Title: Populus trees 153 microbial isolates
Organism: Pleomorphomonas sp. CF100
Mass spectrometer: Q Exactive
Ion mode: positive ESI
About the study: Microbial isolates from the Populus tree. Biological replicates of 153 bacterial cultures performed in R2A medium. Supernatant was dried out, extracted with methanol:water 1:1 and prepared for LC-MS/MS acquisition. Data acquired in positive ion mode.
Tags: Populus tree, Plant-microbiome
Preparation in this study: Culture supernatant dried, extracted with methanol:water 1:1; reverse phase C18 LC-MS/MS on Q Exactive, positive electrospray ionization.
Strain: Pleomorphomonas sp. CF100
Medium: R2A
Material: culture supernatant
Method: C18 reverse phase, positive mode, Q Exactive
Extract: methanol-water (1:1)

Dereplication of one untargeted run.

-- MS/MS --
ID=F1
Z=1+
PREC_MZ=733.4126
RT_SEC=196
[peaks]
118.0863 ... 18.0 "C5H12NO2+";
129.1022 ... 8.3;
136.0757 ... 11.2;
183.1493 ... 78.7 "C10H19N2O+";
211.1443 ... 100.0 "C11H19N2O2+";
215.1395 ... 9.9 "C10H19N2O3+";
229.1547 ... 7.1 "C11H21N2O3+";
243.1341 ... 15.2 "C11H19N2O4+";
265.1189 ... 8.1;
281.1497 ... 19.2 "C14H21N2O4+";
293.1131 ... 12.7 "C14H17N2O5+";
306.2177 ... 10.8 "C17H28N3O2+";
324.2283 ... 16.3 "C17H30N3O3+";
340.1870 ... 92.8 "C16H26N3O5+";
341.1902 ... 10.0;
378.2001 ... 10.6;
392.1820 ... 9.7 "C19H26N3O6+";
410.1930 ... 6.7 "C19H28N3O7+";
425.2756 ... 13.1;
453.2710 ... 58.6;
454.2738 ... 7.2;
475.2549 ... 12.4;
503.2504 ... 42.0 "C25H35N4O7+";
588.3395 ... 19.8 "C30H46N5O7+";
616.3345 ... 9.1 "C31H46N5O8+";
620.3296 ... 25.6 "C30H46N5O9+";
621.3334 ... 7.1;
733.4150 ... 27.3 "C36H57N6O10+ (precursor)"
Interpretation: C36H57N6O10+; most likely C36H56N6O10 as [M+H]+. No structure assigned. Class: Polypeptides. Confidence 0.97.

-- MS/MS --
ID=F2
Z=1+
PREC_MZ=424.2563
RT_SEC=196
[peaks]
110.0714 ... 100.0 "C5H8N3+";
111.0748 ... 2.8;
116.0707 ... 3.7;
120.0808 ... 13.1;
128.1071 ... 3.3;
129.1024 ... 9.1;
132.1020 ... 3.3;
136.0758 ... 4.8;
156.0768 ... 9.1 "C6H10N3O2+";
166.0865 ... 3.2;
213.1236 ... 3.3;
223.1557 ... 7.5 "C11H19N4O+";
229.1551 ... 3.2;
234.1238 ... 2.0;
247.1560 ... 2.9;
251.1504 ... 20.9 "C12H19N4O2+";
265.1659 ... 6.2 "C13H21N4O2+";
269.1611 ... 68.4 "C12H21N4O3+";
270.1649 ... 3.0;
275.1509 ... 8.8 "C14H19N4O2+";
293.1610 ... 50.7 "C14H21N4O3+";
294.1645 ... 4.0;
311.1718 ... 7.3 "C14H23N4O4+";
406.2464 ... 13.5 "C20H32N5O4+ loss of H2O";
424.2557 ... 24.7 "C20H34N5O5+ (precursor)"
Interpretation: C20H34N5O5+; most likely C20H33N5O5 as [M+H]+. No structure assigned. Confidence 0.98.

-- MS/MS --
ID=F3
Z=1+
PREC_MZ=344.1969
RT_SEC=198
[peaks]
112.0757 ... 2.1;
132.1019 ... 6.3 "C6H14NO2+";
141.1022 ... 10.6 "C7H13N2O+";
144.0809 ... 3.1;
156.0811 ... 2.4;
158.0965 ... 100.0 "C11H12N+";
159.0920 ... 2.4;
159.0999 ... 7.2;
168.0808 ... 5.2 "C12H10N+";
170.0600 ... 3.4;
170.0965 ... 13.4 "C12H12N+";
184.0757 ... 9.5 "C12H10NO+";
184.1527 ... 2.3;
185.1074 ... 14.1 "C12H13N2+";
186.1116 ... 2.6;
187.1078 ... 5.2 "C8H15N2O3+";
187.1230 ... 6.9 "C12H15N2+";
195.0765 ... 9.1 "C9H11N2O3+";
196.0755 ... 6.9 "C13H10NO+";
212.0916 ... 2.7;
288.1344 ... 2.6;
301.1545 ... 3.9;
327.1705 ... 12.6 "C19H23N2O3+ loss of NH3";
344.1969 ... 5.4 "C19H26N3O3+ (precursor)"
Interpretation: C19H26N3O3+; most likely C19H25N3O3 as [M+H]+. No structure assigned. Confidence 1.00.
Chance of each structure for C19H25N3O3 [M+H]+: CCC(C)C(NC(=O)C1Cc2c([nH]c3ccccc23)C(C)N1)C(=O)O (in silico) 0.11; CC(C)CC(NC(=O)C1Cc2c([nH]c3ccccc23)C(C)N1)C(=O)O (in silico) 0.03; not listed 0.86

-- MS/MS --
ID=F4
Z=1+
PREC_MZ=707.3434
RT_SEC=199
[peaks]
116.0706 ... 7.7 "C5H10NO2+";
120.0478 ... 4.6 "C4H10NOS+";
120.0808 ... 2.5;
129.1025 ... 2.7;
173.1287 ... 2.3;
201.1233 ... 6.4 "C9H17N2O3+";
203.1181 ... 2.2;
213.1235 ... 100.0 "C10H17N2O3+";
214.1268 ... 7.1;
217.1339 ... 4.7 "C13H17N2O+";
245.1287 ... 11.1 "C14H17N2O2+";
267.1162 ... 18.2;
275.1061 ... 2.8;
284.1606 ... 2.5;
295.1112 ... 9.0;
348.1591 ... 41.2;
349.1617 ... 5.3;
360.1920 ... 8.7;
404.1648 ... 2.7;
422.1747 ... 7.5 "C20H28N3O5S+";
467.2326 ... 4.1;
477.2171 ... 2.4;
495.2269 ... 4.8;
519.2275 ... 2.2
Interpretation: C33H51N6O9S+; most likely C33H50N6O9S as [M+H]+. No structure assigned. Class: Polypeptides. Confidence 0.90.
Chance of each structure for C33H50N6O9S [M+H]+: CC(C)C(NC(=O)C(N)C(C)O)C(=O)NC(CCS(C)=O)C(=O)NC(Cc1ccccc1)C(=O)N1CCCC1C(=O)N1CCCC1C(=O)O (in silico) 0.11; not listed 0.89

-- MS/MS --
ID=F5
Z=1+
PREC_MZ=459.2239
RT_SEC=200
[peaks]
118.0863 ... 11.1 "C5H12NO2+";
120.0807 ... 8.2;
129.1023 ... 11.5;
130.0652 ... 5.8 "C9H8N+";
132.1020 ... 7.6 "C6H14NO2+";
156.0814 ... 14.5 "C11H10N+";
158.0966 ... 100.0 "C11H12N+";
159.0918 ... 8.3 "C10H11N2+";
159.0998 ... 6.0;
168.0808 ... 6.9 "C12H10N+";
170.0601 ... 7.0 "C11H8NO+";
184.0759 ... 7.0 "C12H10NO+";
185.1074 ... 60.9 "C12H13N2+";
187.1441 ... 6.2 "C9H19N2O2+";
196.0757 ... 32.6 "C13H10NO+";
197.1283 ... 6.0 "C10H17N2O2+";
202.0711 ... 13.0 "C8H12NO5+";
213.0872 ... 5.8 "C9H13N2O4+";
213.1025 ... 7.5 "C13H13N2O+";
215.1393 ... 12.2 "C10H19N2O3+";
229.1186 ... 12.0 "C10H17N2O4+";
245.1860 ... 9.9 "C12H25N2O3+";
257.1135 ... 18.6 "C11H17N2O5+";
285.1083 ... 33.6 "C12H17N2O6+";
314.1502 ... 13.0 "C17H20N3O3+";
325.1186 ... 8.1 "C18H17N2O4+";
342.1450 ... 22.7 "C18H20N3O4+";
442.1974 ... 6.8 "C23H28N3O6+ loss of NH3"
Interpretation: C23H31N4O6+; most likely C23H30N4O6 as [M+H]+. No structure assigned. Confidence 0.97.
